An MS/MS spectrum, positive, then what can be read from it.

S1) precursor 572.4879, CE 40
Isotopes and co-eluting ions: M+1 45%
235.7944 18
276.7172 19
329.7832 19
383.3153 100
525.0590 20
Level 3: TG 30:0 | C33H62O6 | [M+NH4]+. Only the total of carbons and double bonds is known. RT 23.7 min.
Peaks: m/z 383.3153 C23H43O4+

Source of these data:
Acquired on: Thermo Q Exactive HF-X Orbitrap
Run type: pooled QC
Method: data-dependent MS/MS, positive mode
Run details: chromatography: HILIC; SeQuant ZIC- pHILIC (150 x 2.1mm,5um); material: Brain
Project: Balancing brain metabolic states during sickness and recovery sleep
